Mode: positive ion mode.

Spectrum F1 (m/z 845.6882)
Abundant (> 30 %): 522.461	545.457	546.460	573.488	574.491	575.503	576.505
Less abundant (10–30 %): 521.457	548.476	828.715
No confident match or formula. Elutes at 10.0 min.

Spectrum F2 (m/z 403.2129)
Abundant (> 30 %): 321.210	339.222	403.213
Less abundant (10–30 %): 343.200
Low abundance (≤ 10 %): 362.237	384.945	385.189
Not annotated. Elutes at 2.4 min.

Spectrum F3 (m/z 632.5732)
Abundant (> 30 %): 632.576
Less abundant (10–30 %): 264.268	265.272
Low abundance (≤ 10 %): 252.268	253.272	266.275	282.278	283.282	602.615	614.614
No confident match or formula. Elutes at 8.5 min.

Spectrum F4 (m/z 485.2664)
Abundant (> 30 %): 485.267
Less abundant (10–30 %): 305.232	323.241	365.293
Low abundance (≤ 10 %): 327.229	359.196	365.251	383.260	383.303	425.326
Unknown. Elutes at 2.4 min.

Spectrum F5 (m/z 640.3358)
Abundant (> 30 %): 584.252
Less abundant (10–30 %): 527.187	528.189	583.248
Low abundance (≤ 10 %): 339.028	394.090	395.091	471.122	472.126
Unassigned. Elutes at 2.7 min.

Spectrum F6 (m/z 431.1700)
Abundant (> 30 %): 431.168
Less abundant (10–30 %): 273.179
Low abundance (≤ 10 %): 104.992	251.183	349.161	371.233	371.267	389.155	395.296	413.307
No annotation. Elutes at 1.5 min.

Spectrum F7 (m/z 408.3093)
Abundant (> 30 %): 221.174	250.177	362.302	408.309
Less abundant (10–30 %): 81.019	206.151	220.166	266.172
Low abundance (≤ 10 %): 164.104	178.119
Unknown. Elutes at 3.3 min.

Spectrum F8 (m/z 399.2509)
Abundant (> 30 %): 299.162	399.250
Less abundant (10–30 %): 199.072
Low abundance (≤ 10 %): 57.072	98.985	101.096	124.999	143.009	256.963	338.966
Neutral formula C18H39O7P ([M+H]+); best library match Tri(butoxyethyl)phosphate, SMILES CCCCOCCOP(=O)(OCCOCCCC)OCCOCCCC. Belongs to Organic acids and derivatives / Organic phosphoric acids and derivatives. Elutes at 1.2 min.
Fragment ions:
101.096 = C6H13O+
124.999 = C2H6O4P+
143.009 = C2H8O5P+
199.072 = C6H16O5P+
299.162 = C12H28O6P+ (C6H12O lost)
399.250 = C18H40O7P+ precursor

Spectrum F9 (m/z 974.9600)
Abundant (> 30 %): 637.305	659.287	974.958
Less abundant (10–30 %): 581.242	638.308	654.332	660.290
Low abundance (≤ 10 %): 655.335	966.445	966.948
No annotation. Elutes at 2.6 min.

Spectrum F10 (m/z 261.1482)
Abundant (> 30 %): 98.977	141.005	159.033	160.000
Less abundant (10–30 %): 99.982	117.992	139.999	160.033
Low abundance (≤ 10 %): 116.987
Not annotated. Elutes at 3.5 min.

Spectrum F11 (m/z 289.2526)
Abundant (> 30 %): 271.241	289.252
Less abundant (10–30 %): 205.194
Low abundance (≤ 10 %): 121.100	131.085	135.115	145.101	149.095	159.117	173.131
Ion formula C20H33O+; adduct and structure open. Likely class: Fatty Acyls. Estimated probability 1.00. Elutes at 8.4 min.
Fragment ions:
121.100 = C9H13+ (C11H20O lost)
131.085 = C10H11+ (C10H22O lost)
145.101 = C11H13+ (C9H20O lost)
149.095 = C10H13O+ (C10H20 lost)
159.117 = C12H15+ (C8H18O lost)
173.131 = C13H17+ (C7H16O lost)
205.194 = C15H25+ (C5H8O lost)
271.241 = C20H31+ (H2O lost)
289.252 = C20H33O+ precursor

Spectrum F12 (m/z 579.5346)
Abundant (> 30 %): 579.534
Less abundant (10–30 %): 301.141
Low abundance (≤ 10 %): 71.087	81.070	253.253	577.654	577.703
Not annotated. Elutes at 9.0 min.

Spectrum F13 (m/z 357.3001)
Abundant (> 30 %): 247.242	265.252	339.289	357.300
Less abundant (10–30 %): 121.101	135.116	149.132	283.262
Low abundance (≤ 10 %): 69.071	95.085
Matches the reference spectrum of MG 18:1: C21H40O4, ion [M+H]+. Belongs to monoacylglycerol. Elutes at 2.9 min.
Fragment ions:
95.085 = C7H11+
121.101 = C9H13+
135.116 = C10H15+
149.132 = C11H17+
247.242 = C18H31+ (C3H10O4 lost)
265.252 = C18H33O+ (C3H8O3 lost)
283.262 = C18H35O2+ (C3H6O2 lost)
339.289 = C21H39O3+ (H2O lost)
357.300 = C21H41O4+ precursor

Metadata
Organism: Homo sapiens
Sample: treatment: oleic acid; dose: 200 uM; medium: delipidated serum DMEM; genotype: empty vector; strain: Huh7 Lok cell line; method: QTOF positive mode; time: 24 h; material: cells
Study: Metabolomics Workbench ST000685 - GNPS - Lipidomics analysis for human liver cell lines
Accession: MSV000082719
